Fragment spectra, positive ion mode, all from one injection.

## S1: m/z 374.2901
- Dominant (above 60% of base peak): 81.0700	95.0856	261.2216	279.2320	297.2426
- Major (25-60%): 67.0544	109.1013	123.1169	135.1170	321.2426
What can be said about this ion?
Ion C20H40NO5+, likely [M+NH4]+ of C20H36O5; structure open. (p = 0.94). Retention 6.5 min.
Peak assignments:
67.0544 C5H7+
81.0700 C6H9+
95.0856 C7H11+
109.1013 C8H13+
135.1170 C10H15+
261.2216 C18H29O+
279.2320 C18H31O2+
297.2426 C18H33O3+
321.2426 C20H33O3+

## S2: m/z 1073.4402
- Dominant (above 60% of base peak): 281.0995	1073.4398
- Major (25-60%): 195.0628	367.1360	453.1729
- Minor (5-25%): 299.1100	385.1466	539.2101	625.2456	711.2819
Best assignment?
Ion C48H74NaO25+, likely [M+Na]+ of C48H74O25; structure open. Likely class: Carboxylic acids and derivatives. (p = 0.92). Retention 6.5 min.
Candidates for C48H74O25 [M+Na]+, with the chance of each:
0.22 CC(O)CC(=O)OC(C)CC(=O)OC(C)CC(=O)OC(C)CC(=O)OC(C)CC(=O)OC(C)CC(=O)OC(C)CC(=O)OC(C)CC(=O)OC(C)CC(=O)OC(C)CC(=O)OC(C)CC(=O)OC(C)CC(=O)O (in silico)
0.78 not listed
Peak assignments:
195.0628 C8H12NaO4+
281.0995 C12H18NaO6+
299.1100 C12H20NaO7+
367.1360 C16H24NaO8+
385.1466 C16H26NaO9+
453.1729 C20H30NaO10+
625.2456 C28H42NaO14+
711.2819 C32H48NaO16+
1073.4398 C48H74NaO25+ precursor

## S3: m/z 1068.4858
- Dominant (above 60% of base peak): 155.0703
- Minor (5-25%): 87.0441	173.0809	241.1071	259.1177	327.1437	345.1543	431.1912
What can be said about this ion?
Ion C48H78NO25+, likely [M+NH4]+ of C48H74O25; structure open. Likely class: Carboxylic acids and derivatives. (p = 0.90). Retention 6.5 min.
Candidates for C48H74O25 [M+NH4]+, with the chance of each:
0.21 CC(O)CC(=O)OC(C)CC(=O)OC(C)CC(=O)OC(C)CC(=O)OC(C)CC(=O)OC(C)CC(=O)OC(C)CC(=O)OC(C)CC(=O)OC(C)CC(=O)OC(C)CC(=O)OC(C)CC(=O)OC(C)CC(=O)O (in silico)
0.79 not listed
Peak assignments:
87.0441 C4H7O2+
155.0703 C8H11O3+
173.0809 C8H13O4+
241.1071 C12H17O5+
259.1177 C12H19O6+
327.1437 C16H23O7+
345.1543 C16H25O8+
431.1912 C20H31O10+

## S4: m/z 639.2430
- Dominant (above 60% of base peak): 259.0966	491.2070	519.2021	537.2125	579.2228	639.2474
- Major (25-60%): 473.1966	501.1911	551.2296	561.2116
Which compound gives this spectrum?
[M+H]+ of C34H38O12; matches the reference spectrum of C1CC(C)OC2(C=C3C(=CO2)C(=O)C(C)(OC(C)=O)C(=O)C3=C2C(=O)C(C)(OC(C)=O)C(=O)C3=COC4(CCCC(C)O4)CC32)C1. Retention 6.5 min.
Peak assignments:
259.0966 C15H15O4+
473.1966 C29H29O6+
491.2070 C29H31O7+
501.1911 C30H29O7+
519.2021 C30H31O8+
537.2125 C30H33O9+
551.2296 C31H35O9+
561.2116 C32H33O9+
579.2228 C32H35O10+
639.2474 C34H39O12+ precursor

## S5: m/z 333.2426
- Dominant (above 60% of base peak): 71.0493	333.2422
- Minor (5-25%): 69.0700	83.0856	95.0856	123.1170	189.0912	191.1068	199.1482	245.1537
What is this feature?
Composition C21H33O3+; not identified further. (p = 1.00). Retention 6.5 min.
Peak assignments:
69.0700 C5H9+
71.0493 C4H7O+
83.0856 C6H11+
95.0856 C7H11+
189.0912 C12H13O2+
191.1068 C12H15O2+
199.1482 C15H19+
245.1537 C16H21O2+
333.2422 C21H33O3+ precursor

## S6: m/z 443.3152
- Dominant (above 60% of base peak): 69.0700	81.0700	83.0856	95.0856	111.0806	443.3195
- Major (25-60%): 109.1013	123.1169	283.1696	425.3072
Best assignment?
No confident match or formula. Retention 6.5 min.

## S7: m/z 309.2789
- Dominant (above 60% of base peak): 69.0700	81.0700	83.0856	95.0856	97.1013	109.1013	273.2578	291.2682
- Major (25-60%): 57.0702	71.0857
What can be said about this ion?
Composition C20H37O2+; not identified further. Likely class: Fatty Acyls. (p = 1.00). Retention 6.6 min.
Peak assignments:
57.0702 C4H9+
69.0700 C5H9+
71.0857 C5H11+
81.0700 C6H9+
83.0856 C6H11+
95.0856 C7H11+
97.1013 C7H13+
109.1013 C8H13+
273.2578 C20H33+
291.2682 C20H35O+

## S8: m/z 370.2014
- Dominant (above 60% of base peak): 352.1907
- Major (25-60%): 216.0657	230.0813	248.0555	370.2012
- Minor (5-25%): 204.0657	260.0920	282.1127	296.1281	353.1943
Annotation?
Composition C22H28NO4+; not identified further. (p = 1.00). Retention 6.6 min.
Peak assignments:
204.0657 C11H10NO3+
216.0657 C12H10NO3+
230.0813 C13H12NO3+
260.0920 C14H14NO4+
282.1127 C17H16NO3+
296.1281 C18H18NO3+
352.1907 C22H26NO3+
370.2012 C22H28NO4+ precursor

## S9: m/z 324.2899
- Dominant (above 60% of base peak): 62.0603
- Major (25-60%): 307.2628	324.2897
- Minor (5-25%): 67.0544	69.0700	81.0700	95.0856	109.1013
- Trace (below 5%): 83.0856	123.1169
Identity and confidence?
Lipid NAE 18:2 (C20H37NO2, [M+H]+); chains and positions are not fixed. (p = 0.96). Retention 6.6 min.
Peak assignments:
62.0603 C2H8NO+
67.0544 C5H7+
69.0700 C5H9+
81.0700 C6H9+
83.0856 C6H11+
95.0856 C7H11+
109.1013 C8H13+
307.2628 C20H35O2+
324.2897 C20H38NO2+ precursor

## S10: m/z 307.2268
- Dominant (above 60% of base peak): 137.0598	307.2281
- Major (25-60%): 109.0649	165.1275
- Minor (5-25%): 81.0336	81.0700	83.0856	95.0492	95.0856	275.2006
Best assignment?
Composition C19H31O3+; not identified further. (p = 1.00). Retention 6.6 min.
Peak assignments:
81.0336 C5H5O+
81.0700 C6H9+
83.0856 C6H11+
95.0492 C6H7O+
95.0856 C7H11+
109.0649 C7H9O+
137.0598 C8H9O2+
165.1275 C11H17O+
275.2006 C18H27O2+
307.2281 C19H31O3+ precursor

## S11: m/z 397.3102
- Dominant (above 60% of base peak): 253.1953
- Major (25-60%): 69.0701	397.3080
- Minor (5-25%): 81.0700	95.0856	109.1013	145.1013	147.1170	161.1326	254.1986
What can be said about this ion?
Composition C27H41O2+; not identified further. (p = 1.00). Retention 6.6 min.
Peak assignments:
69.0701 C5H9+
81.0700 C6H9+
95.0856 C7H11+
109.1013 C8H13+
145.1013 C11H13+
147.1170 C11H15+
161.1326 C12H17+
253.1953 C19H25+
397.3080 C27H41O2+ precursor

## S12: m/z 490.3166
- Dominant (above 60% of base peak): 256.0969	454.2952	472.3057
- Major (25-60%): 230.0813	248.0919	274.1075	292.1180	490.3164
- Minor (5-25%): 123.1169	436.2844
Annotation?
C28H43NO6, [M+H]+, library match (level 2). SMILES CCC(C)CC(C)C=C(C)C1OC(c2c(O)c(C3(O)CCC(=O)CC3O)cn(C)c2=O)CCC1C No standard was run, so an isomer is possible. Compound class: Lipids and lipid-like molecules / Prenol lipids. Retention 6.6 min.
Peak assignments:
230.0813 C13H12NO3+
248.0919 C13H14NO4+
256.0969 C15H14NO3+
274.1075 C15H16NO4+
292.1180 C15H18NO5+
436.2844 C28H38NO3+
454.2952 C28H40NO4+
472.3057 C28H42NO5+
490.3164 C28H44NO6+ precursor

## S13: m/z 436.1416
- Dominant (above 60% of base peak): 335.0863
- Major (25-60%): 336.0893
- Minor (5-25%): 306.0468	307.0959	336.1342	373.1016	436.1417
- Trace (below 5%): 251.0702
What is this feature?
No confident match or formula. Retention 6.6 min.

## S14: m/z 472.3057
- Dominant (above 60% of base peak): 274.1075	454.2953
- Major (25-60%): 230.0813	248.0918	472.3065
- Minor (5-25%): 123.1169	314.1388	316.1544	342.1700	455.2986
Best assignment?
Composition C28H42NO5+; not identified further. Likely class: Prenol lipids. (p = 1.00) May be an in-source fragment of S12. Retention 6.6 min.
Peak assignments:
230.0813 C13H12NO3+
248.0918 C13H14NO4+
274.1075 C15H16NO4+
314.1388 C18H20NO4+
316.1544 C18H22NO4+
342.1700 C20H24NO4+
454.2953 C28H40NO4+
472.3065 C28H42NO5+ precursor

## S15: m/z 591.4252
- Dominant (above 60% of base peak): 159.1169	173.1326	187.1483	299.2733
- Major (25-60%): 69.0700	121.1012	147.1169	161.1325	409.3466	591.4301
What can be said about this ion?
Composition C35H59O7+; not identified further. Likely class: Steroids and steroid derivatives. (p = 0.95). Retention 6.6 min.
Peak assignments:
69.0700 C5H9+
147.1169 C11H15+
159.1169 C12H15+
161.1325 C12H17+
173.1326 C13H17+
187.1483 C14H19+
299.2733 C22H35+
409.3466 C29H45O+
591.4301 C35H59O7+ precursor

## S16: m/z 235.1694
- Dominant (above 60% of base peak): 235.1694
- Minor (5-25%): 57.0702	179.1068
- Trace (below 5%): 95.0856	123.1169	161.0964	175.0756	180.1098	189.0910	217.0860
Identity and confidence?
Ion C15H23O2+, likely [M+H]+ of C15H22O2; structure open. (p = 0.94). Retention 6.6 min.
Candidates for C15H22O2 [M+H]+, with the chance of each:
0.38 3,5-Ditert-butyl-4-hydroxybenzaldehyde, CC(C)(C)c1cc(C=O)cc(C(C)(C)C)c1O
0.19 3,5-Di-tert-butylsalicylaldehyde, CC(C)(C)c1cc(C=O)c(O)c(C(C)(C)C)c1
0.04 3,5-Di-tert-butylbenzoic acid, CC(C)(C)c1cc(C(=O)O)cc(C(C)(C)C)c1
0.39 not listed
Peak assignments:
57.0702 C4H9+
95.0856 C7H11+
161.0964 C11H13O+
179.1068 C11H15O2+
235.1694 C15H23O2+ precursor

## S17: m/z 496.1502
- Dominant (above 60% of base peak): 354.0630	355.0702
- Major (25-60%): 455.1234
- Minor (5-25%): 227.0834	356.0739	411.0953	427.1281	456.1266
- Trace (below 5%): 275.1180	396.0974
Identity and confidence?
Unassigned. Retention 6.6 min.

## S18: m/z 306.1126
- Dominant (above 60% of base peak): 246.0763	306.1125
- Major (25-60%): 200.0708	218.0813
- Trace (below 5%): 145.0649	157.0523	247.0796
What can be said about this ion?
Unknown. Retention 6.7 min.

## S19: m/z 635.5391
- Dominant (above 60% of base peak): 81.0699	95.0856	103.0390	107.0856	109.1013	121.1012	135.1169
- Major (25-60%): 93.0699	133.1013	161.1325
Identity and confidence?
Formula C43H70O3 ([M+H]+), rings plus double bonds: 9. No structure assigned. Retention 6.7 min.
Peak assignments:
81.0699 C6H9+
93.0699 C7H9+
95.0856 C7H11+
103.0390 C4H7O3+
107.0856 C8H11+
109.1013 C8H13+
133.1013 C10H13+
135.1169 C10H15+
161.1325 C12H17+

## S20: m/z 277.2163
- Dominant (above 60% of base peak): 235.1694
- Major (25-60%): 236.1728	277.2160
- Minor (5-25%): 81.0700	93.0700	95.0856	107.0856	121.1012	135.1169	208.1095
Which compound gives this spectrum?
Composition C18H29O2+; not identified further. (p = 1.00). Retention 6.7 min.
Peak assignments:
81.0700 C6H9+
93.0700 C7H9+
95.0856 C7H11+
107.0856 C8H11+
135.1169 C10H15+
235.1694 C15H23O2+
277.2160 C18H29O2+ precursor

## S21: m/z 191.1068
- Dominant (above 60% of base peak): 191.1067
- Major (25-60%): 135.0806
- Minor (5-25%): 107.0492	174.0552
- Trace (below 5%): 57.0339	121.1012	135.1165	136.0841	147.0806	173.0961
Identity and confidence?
Composition C12H15O2+; not identified further. (p = 1.00). Retention 6.7 min.
Peak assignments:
57.0339 C3H5O+
107.0492 C7H7O+
135.0806 C9H11O+
135.1165 C10H15+
147.0806 C10H11O+
173.0961 C12H13O+
191.1067 C12H15O2+ precursor

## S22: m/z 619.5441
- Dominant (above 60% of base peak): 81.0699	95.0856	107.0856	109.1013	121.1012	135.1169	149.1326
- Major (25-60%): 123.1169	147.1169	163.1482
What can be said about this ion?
The ion is best explained as C43H71O2+. Retention 6.8 min.
Peak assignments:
81.0699 C6H9+
95.0856 C7H11+
107.0856 C8H11+
109.1013 C8H13+
135.1169 C10H15+
147.1169 C11H15+
149.1326 C11H17+
163.1482 C12H19+

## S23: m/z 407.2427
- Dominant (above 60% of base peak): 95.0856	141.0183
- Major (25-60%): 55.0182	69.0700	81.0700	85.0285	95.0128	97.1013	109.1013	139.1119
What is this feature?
Ion formula probably C23H35O6+. Another ion of the same compound would help confirm this. (p = 0.78). Retention 6.8 min.
Peak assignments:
55.0182 C3H3O+
69.0700 C5H9+
81.0700 C6H9+
85.0285 C4H5O2+
95.0128 C5H3O2+
95.0856 C7H11+
97.1013 C7H13+
109.1013 C8H13+
139.1119 C9H15O+
141.0183 C6H5O4+

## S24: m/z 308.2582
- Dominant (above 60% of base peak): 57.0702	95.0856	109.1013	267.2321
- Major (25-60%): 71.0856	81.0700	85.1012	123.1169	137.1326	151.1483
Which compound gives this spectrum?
Composition C19H34NO2+; not identified further. Another ion of the same compound would help confirm this. (p = 0.91). Retention 6.8 min.
Peak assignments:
57.0702 C4H9+
71.0856 C5H11+
81.0700 C6H9+
85.1012 C6H13+
95.0856 C7H11+
109.1013 C8H13+
137.1326 C10H17+
151.1483 C11H19+
267.2321 C17H31O2+

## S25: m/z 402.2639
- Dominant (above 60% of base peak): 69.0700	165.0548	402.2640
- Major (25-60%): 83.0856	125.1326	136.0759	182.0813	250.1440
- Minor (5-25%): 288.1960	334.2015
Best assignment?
Ion C24H36NO4+, likely [M+H]+ of C24H35NO4; structure open. Likely class: Carboxylic acids and derivatives. (p = 0.96). Retention 6.8 min.
Candidates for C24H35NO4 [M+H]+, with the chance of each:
0.19 CC(C)=CCOc1ccc(CC(NC(=O)C2CCC(C(C)C)CC2)C(=O)O)cc1 (in silico)
0.81 not listed
Peak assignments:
69.0700 C5H9+
83.0856 C6H11+
125.1326 C9H17+
136.0759 C8H10NO+
165.0548 C9H9O3+
182.0813 C9H12NO3+
250.1440 C14H20NO3+
288.1960 C18H26NO2+
334.2015 C19H28NO4+
402.2640 C24H36NO4+ precursor

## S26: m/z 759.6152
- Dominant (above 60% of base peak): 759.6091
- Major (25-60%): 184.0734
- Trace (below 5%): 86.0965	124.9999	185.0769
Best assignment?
Not annotated. Retention 6.9 min.

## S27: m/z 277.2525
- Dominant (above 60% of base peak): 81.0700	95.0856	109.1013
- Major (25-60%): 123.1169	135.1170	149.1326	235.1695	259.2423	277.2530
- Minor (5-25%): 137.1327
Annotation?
Composition C19H33O+; not identified further. (p = 1.00). Retention 6.9 min.
Peak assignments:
81.0700 C6H9+
95.0856 C7H11+
109.1013 C8H13+
135.1170 C10H15+
137.1327 C10H17+
149.1326 C11H17+
259.2423 C19H31+
277.2530 C19H33O+ precursor

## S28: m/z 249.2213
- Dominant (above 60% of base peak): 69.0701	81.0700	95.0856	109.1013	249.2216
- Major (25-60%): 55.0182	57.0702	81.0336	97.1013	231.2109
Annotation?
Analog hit: FA 18:1 | [M+H-H2O]+ | delta -16.0313 | -CH4. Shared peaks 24, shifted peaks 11. Ion formula C17H29O+. Treat the relationship as a lead only. Retention 7.0 min.
Peak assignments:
55.0182 C3H3O+
57.0702 C4H9+
69.0701 C5H9+
81.0336 C5H5O+
81.0700 C6H9+
95.0856 C7H11+
97.1013 C7H13+
109.1013 C8H13+
231.2109 C17H27+
249.2216 C17H29O+ precursor

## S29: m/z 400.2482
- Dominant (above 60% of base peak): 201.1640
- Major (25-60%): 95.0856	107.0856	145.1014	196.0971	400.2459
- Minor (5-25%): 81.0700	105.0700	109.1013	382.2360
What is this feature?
Formula C24H33NO4, ion [M+H]+. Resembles Altersetin (CC=CC=CC1C=CC2CC(C)CCC2C1(C)C(O)=C1C(=O)C(C(C)O)N=C1O) but not peak for peak; possibly an isomer. The spectrum does not separate it from CC=CC=CC1C=CC2CC(C)CCC2C1(C)C(=O)c1c(O)[nH]c(C(C)O)c1O. Class: Organoheterocyclic compounds / Pyrrolines. Retention 7.0 min.
Peak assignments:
81.0700 C6H9+
95.0856 C7H11+
105.0700 C8H9+
107.0856 C8H11+
109.1013 C8H13+
145.1014 C11H13+
196.0971 C10H14NO3+
201.1640 C15H21+
400.2459 C24H34NO4+ precursor

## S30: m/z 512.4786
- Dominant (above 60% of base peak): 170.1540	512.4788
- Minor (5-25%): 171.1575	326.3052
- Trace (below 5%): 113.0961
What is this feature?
Ion formula probably C30H62N3O3+. (p = 0.67). Retention 7.0 min.
Peak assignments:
113.0961 C7H13O+
170.1540 C10H20NO+
326.3052 C20H40NO2+
512.4788 C30H62N3O3+ precursor

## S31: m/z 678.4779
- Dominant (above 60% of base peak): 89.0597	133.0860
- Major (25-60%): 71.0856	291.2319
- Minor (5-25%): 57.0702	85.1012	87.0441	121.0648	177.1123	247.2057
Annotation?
Composition C35H68NO11+; not identified further. (p = 0.99). Retention 7.0 min.
Peak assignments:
57.0702 C4H9+
71.0856 C5H11+
85.1012 C6H13+
87.0441 C4H7O2+
89.0597 C4H9O2+
121.0648 C8H9O+
133.0860 C6H13O3+
177.1123 C8H17O4+
247.2057 C17H27O+
291.2319 C19H31O2+

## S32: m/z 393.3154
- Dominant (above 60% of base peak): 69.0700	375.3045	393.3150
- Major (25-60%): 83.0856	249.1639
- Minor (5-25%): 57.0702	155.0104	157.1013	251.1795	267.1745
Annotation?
Composition C28H41O+; not identified further. Likely class: Steroids and steroid derivatives. (p = 0.96). Retention 7.0 min.
Peak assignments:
57.0702 C4H9+
69.0700 C5H9+
83.0856 C6H11+
157.1013 C12H13+
249.1639 C19H21+
251.1795 C19H23+
267.1745 C19H23O+
375.3045 C28H39+
393.3150 C28H41O+ precursor

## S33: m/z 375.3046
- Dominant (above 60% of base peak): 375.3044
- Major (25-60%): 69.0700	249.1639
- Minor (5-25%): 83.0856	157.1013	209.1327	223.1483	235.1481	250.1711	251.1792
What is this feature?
Composition C28H39+; not identified further. (p = 1.00). Retention 7.1 min.
Peak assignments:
69.0700 C5H9+
83.0856 C6H11+
157.1013 C12H13+
209.1327 C16H17+
223.1483 C17H19+
235.1481 C18H19+
249.1639 C19H21+
250.1711 C19H22+•
251.1792 C19H23+
375.3044 C28H39+ precursor

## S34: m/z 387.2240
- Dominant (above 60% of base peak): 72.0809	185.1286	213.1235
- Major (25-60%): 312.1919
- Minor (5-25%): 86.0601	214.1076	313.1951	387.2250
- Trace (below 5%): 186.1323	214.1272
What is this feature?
Ion C17H31N4O6+, likely [M+H]+ of C17H30N4O6; structure open. Likely class: Polypeptides. (p = 1.00). Retention 7.1 min.
Candidates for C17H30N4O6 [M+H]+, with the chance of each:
0.20 CC(C)C(NC(=O)C1CC(O)CN1)C(=O)NC(C(=O)NCC(=O)O)C(C)C (in silico)
0.80 not listed
Peak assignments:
72.0809 C4H10N+
86.0601 C4H8NO+
185.1286 C9H17N2O2+
213.1235 C10H17N2O3+
214.1076 C10H16NO4+
312.1919 C15H26N3O4+
387.2250 C17H31N4O6+ precursor

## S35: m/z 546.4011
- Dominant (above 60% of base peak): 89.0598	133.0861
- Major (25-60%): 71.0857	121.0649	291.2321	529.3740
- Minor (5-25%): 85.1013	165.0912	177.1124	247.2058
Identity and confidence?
Composition C29H56NO8+; not identified further. Likely class: Phenol ethers. (p = 1.00). Retention 7.1 min.
Peak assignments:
71.0857 C5H11+
85.1013 C6H13+
121.0649 C8H9O+
165.0912 C10H13O2+
247.2058 C17H27O+
291.2321 C19H31O2+
529.3740 C29H53O8+

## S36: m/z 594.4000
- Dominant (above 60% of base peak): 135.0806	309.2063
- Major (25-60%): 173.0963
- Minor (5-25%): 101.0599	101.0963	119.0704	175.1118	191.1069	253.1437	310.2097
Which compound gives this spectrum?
Ion C33H56NO8+, likely [M+NH4]+ of C33H52O8; structure open. Likely class: Benzene and substituted derivatives. (p = 0.99). Retention 7.1 min.
Candidates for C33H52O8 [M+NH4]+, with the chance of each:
0.21 CCCCOCCOCC(O)COc1ccc(C(C)(C)c2ccc(OCC(O)COCCOCCCC)cc2)cc1 (in silico)
0.79 not listed
Peak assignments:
101.0599 C5H9O2+
101.0963 C6H13O+
119.0704 C5H11O3+
135.0806 C9H11O+
173.0963 C12H13O+
175.1118 C12H15O+
191.1069 C12H15O2+
253.1437 C14H21O4+
309.2063 C18H29O4+

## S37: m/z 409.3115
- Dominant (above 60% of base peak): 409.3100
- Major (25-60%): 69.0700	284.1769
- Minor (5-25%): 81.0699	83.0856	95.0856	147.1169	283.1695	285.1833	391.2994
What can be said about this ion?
Composition C28H41O2+; not identified further. (p = 0.96). Retention 7.2 min.
Candidates, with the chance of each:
0.22 ganodesterone, CC(C)C(C)C=CC(C)C1CCC2C3=CC(=O)C4=CC(=O)CCC4(C)C3CCC21C as [M+H]+
0.03 3beta,5alpha,9alpha-trihydroxyergosta-7,22-dien-6-one, CC(C)C(C)C=CC(C)C1CCC2C3=CC(=O)C4(O)CC(O)CCC4(C)C3(O)CCC21C as [M+H-2H2O]+
0.75 not listed
Peak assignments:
69.0700 C5H9+
81.0699 C6H9+
83.0856 C6H11+
95.0856 C7H11+
147.1169 C11H15+
283.1695 C19H23O2+
284.1769 C19H24O2+•
391.2994 C28H39O+
409.3100 C28H41O2+ precursor

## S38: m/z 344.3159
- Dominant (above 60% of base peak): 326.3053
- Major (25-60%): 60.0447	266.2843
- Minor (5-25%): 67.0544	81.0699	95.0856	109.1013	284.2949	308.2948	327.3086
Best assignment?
Lipid Cer 20:0;O2 (C20H41NO3, [M+H]+); chains and positions are not fixed. (p = 0.92). Retention 7.2 min.
Peak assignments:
60.0447 C2H6NO+
67.0544 C5H7+
81.0699 C6H9+
95.0856 C7H11+
109.1013 C8H13+
266.2843 C18H36N+
284.2949 C18H38NO+
308.2948 C20H38NO+
326.3053 C20H40NO2+

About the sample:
Sample origin: Alternaria
Acquired on: Q Exactive
Method: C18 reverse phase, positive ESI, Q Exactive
Extract: ethyl acetate
Material: fungal culture extract
Time: 3 weeks
Data set: Chemical and Genetic Fungal Diversity
